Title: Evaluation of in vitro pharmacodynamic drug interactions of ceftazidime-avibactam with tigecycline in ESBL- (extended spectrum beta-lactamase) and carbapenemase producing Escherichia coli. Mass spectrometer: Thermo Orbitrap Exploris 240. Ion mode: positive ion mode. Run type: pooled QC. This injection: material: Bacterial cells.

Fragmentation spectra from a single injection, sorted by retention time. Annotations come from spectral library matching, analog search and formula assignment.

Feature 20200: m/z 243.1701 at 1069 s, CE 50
strong (>30%): 98.097 [C6H12N+] 84.081 [C5H10N+]
medium (5-30%): 86.097 [C5H12N+] 98.060 [C5H8NO+] 181.188 84.045 [C4H6NO+]
-> Ion formula C12H23N2O3+; adduct and structure open. Confidence 0.96.

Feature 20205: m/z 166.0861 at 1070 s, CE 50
strong (>30%): 120.081 [C8H10N+]
medium (5-30%): 103.054 [C8H7+]
weak (<5%): 93.070 [C7H9+]
-> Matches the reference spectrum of Phenylalanine. Formula C9H11NO2, ion [M+H]+, structure NC(Cc1ccccc1)C(=O)O.

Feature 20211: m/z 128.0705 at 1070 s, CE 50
strong (>30%): 82.065 [C5H8N+] 128.071 [C6H10NO2+ (precursor)] 55.054 [C4H7+]
medium (5-30%): 100.076 [C5H10NO+] 70.065 [C4H8N+] 86.060 [C4H8NO+] 42.063 111.953 57.932
-> Ion formula C6H10NO2+; adduct and structure open. Confidence 1.00.

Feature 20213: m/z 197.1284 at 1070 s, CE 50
strong (>30%): 98.060 [C5H8NO+] 70.065 [C4H8N+] 197.129 [C10H17N2O2+ (precursor)] 72.081 [C4H10N+] 67.066
-> Likely formula C10H16N2O2 ([M+H]+, ion C10H17N2O2+). Confidence 0.91.
Candidates, with the chance of each: 0.15 Valylproline, CC(C)C(N)C(=O)N1CCCC1C(=O)O as [M+H-H2O]+; 0.03 Akodionine, CC(C)C1NC(=O)N2C(=O)CCCC12 as [M+H]+; 0.82 other

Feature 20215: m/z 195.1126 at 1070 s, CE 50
strong (>30%): 70.065 [C4H8N+] 195.112 [C10H15N2O2+ (precursor)] 98.060 [C5H8NO+] 84.044 [C4H6NO+] 60.027 53.953
medium (5-30%): 184.901
-> Ion formula C10H15N2O2+; adduct and structure open. Confidence 0.98.
Candidates for C10H14N2O2 [M+H]+, with the chance of each: 0.26 O=C1C2CCCN2C(=O)C2CCCN12; 0.74 other

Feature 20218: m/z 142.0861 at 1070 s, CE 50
strong (>30%): 70.065 [C4H8N+] 142.086 [C7H12NO2+ (precursor)] 96.081 [C6H10N+] 42.058
-> Ion formula C7H12NO2+; adduct and structure open. Confidence 1.00.

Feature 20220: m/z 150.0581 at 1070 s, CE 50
strong (>30%): 56.049 [C3H6N+] 61.011 [C2H5S+] 104.053 [C4H10NS+]
medium (5-30%): 133.032 [C5H9O2S+] 102.055 [C4H8NO2+] 87.026 [C4H7S+] 74.024 [C2H4NO2+] 74.060 [C3H8NO+]
-> Level 2: Methionine | C5H11NO2S | [M+H]+ | CSCCC(N)C(=O)O. Belongs to Organic acids and derivatives > Carboxylic acids and derivatives.

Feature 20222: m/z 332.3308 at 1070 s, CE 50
strong (>30%): 91.054 [C7H7+] 58.065 [C3H8N+] 332.331 [C23H42N+ (precursor)]
medium (5-30%): 240.269 [C16H34N+]
-> Ion formula C23H42N+; adduct and structure open. Likely class: Benzene and substituted derivatives. Confidence 1.00.

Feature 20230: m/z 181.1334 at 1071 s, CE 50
strong (>30%): 70.065 [C4H8N+] 153.138 [C9H17N2+] 103.957 124.870
-> Ion formula C10H17N2O+; adduct and structure open. Confidence 0.96.
Candidates for C10H16N2O [M+H]+, with the chance of each: 0.10 2-(3,4-dihydro-2H-pyrrol-4-yl)piperidine-1-carbaldehyde, O=CN1CCCCC1C1C=NCC1; 0.06 Smipine, O=CN1CCCCC1C1=NCCC1; 0.84 other

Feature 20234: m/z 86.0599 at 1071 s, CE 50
strong (>30%): 44.049 [C2H6N+] 69.070 41.039 [C3H5+]
medium (5-30%): 43.054 [C3H7+] 86.060 [C4H8NO+ (precursor)] 57.057
weak (<5%): 42.034 [C2H4N+] 69.033 58.065 68.050
-> Likely formula C4H7NO ([M+H]+, ion C4H8NO+). Confidence 0.91.
Candidates for C4H7NO [M+H]+, with the chance of each: 0.10 pyrrolidin-3-one, O=C1CCNC1; 0.03 2-methylazetidin-3-one, CC1NCC1=O; 0.87 other

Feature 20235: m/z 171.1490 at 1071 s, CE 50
strong (>30%): 72.044 [C3H6NO+] 46.065 [C2H8N+] 78.007 54.064
-> Likely formula C9H18N2O ([M+H]+, ion C9H19N2O+). Confidence 0.90.

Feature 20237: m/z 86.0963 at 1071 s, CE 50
strong (>30%): 86.096 [C5H12N+ (precursor)]
medium (5-30%): 44.049 [C2H6N+] 69.070 [C5H9+] 41.038 [C3H5+] 43.054 [C3H7+]
weak (<5%): 57.057 42.034 [C2H4N+] 69.033 58.065
-> Ion formula C5H12N+; adduct and structure open. Possibly formed in the source. Confidence 1.00.

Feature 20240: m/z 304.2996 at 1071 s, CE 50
strong (>30%): 91.054 [C7H7+] 58.065 [C3H8N+]
medium (5-30%): 304.300 [C21H38N+ (precursor)] 212.237 [C14H30N+]
-> Benzododecinium, CCCCCCCCCCCC[N+](C)(C)Cc1ccccc1 or a close isomer (C21H38N, [M]+). Likely class: Benzene and substituted derivatives. Confidence 0.97.
Candidates for C21H38N [M]+, with the chance of each: 0.97 Benzododecinium, CCCCCCCCCCCC[N+](C)(C)Cc1ccccc1; 0.03 other

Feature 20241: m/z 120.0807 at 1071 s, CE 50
strong (>30%): 120.081 [C8H10N+ (precursor)] 103.054 [C8H7+]
medium (5-30%): 74.060 56.049 [C3H6N+] 93.070 [C7H9+]
weak (<5%): 91.054 [C7H7+] 102.055 77.038 [C6H5+] 57.033 95.049 105.045 91.907 113.887
-> Ion formula C8H10N+; adduct and structure open. Possibly formed in the source. Confidence 1.00.

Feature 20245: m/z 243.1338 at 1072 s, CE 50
strong (>30%): 98.096 [C6H12N+] 84.081 [C5H10N+] 98.060 [C5H8NO+]
medium (5-30%): 53.905
-> Ion formula C11H19N2O4+; adduct and structure open. Confidence 0.98.

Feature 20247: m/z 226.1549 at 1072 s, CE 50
strong (>30%): 209.129 [C11H17N2O2+] 125.071 [C6H9N2O+] 70.065 [C4H8N+] 84.081 [C5H10N+]
medium (5-30%): 100.931
-> Likely formula C11H19N3O2 ([M+H]+, ion C11H20N3O2+). Likely class: Carboxylic acids and derivatives. Confidence 0.81.
Candidates for C11H19N3O2 [M+H]+, with the chance of each: 0.30 NCCCCC1NC(=O)C2CCCN2C1=O; 0.70 other

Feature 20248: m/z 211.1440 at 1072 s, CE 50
strong (>30%): 98.060 [C5H8NO+] 70.065 [C4H8N+] 84.081 [C5H10N+]
medium (5-30%): 211.143 [C11H19N2O2+ (precursor)] 126.055 [C6H8NO2+] 86.097 [C5H12N+] 84.044 [C4H6NO+] 183.113 [C9H15N2O2+] 72.081 [C4H10N+] 111.055 [C5H7N2O+] 104.852 190.127 148.828 113.036
-> Ion formula C11H19N2O2+; adduct and structure open. Likely class: Carboxylic acids and derivatives. Confidence 1.00.

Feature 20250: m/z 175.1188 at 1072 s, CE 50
strong (>30%): 70.065 [C4H8N+] 112.076 84.081 [C5H10N+] 60.056 72.081 [C4H10N+]
medium (5-30%): 158.935
-> Ion formula C6H15N4O2+; adduct and structure open. Likely class: Carboxylic acids and derivatives. Possibly formed in the source. Confidence 1.00.

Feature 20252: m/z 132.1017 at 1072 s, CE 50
strong (>30%): 86.096 [C5H12N+]
medium (5-30%): 44.049 [C2H6N+] 57.033 69.070 [C5H9+] 58.029
weak (<5%): 56.050 41.039 [C3H5+] 86.060 68.050 132.102 [C6H14NO2+ (precursor)] 84.044 58.065
-> C6H13NO2, [M+H]+: Leucine or an isomer (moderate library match). CC(C)CC(N)C(=O)O The isomer Norleucine (CCCCC(N)C(=O)O) fits about as well. Belongs to Carboxylic acids and derivatives.

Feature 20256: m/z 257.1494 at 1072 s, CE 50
strong (>30%): 98.096 [C6H12N+] 98.060 [C5H8NO+]
medium (5-30%): 70.065 [C4H8N+] 84.081 [C5H10N+] 83.874
-> Likely formula C12H20N2O4 ([M+H]+, ion C12H21N2O4+). Likely class: Carboxylic acids and derivatives. Confidence 0.75.
Candidates for C12H20N2O4 [M+H]+, with the chance of each: 0.10 CCC(C)C(NC(=O)CN1CCCC1=O)C(=O)O; 0.06 CC(C)CC(NC(=O)C1CCCN1C=O)C(=O)O (in silico); 0.05 CCC(C)C(NC(=O)C1CCCN1C=O)C(=O)O (in silico); 0.03 CC(C)CC(NC(=O)CN1CCCC1=O)C(=O)O; 0.76 other

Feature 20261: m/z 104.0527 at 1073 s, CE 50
strong (>30%): 56.049 [C3H6N+] 61.011 [C2H5S+]
medium (5-30%): 58.065 [C3H8N+] 87.044 57.034 74.060
weak (<5%): 62.076 71.960
-> Ion formula C4H10NS+; adduct and structure open. Possibly formed in the source. Confidence 1.00.

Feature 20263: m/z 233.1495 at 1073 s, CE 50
strong (>30%): 74.060 [C3H8NO+] 86.097 [C5H12N+]
medium (5-30%): 105.926 54.064 221.159 162.852
-> Ion formula C10H21N2O4+; adduct and structure open. Confidence 0.96.
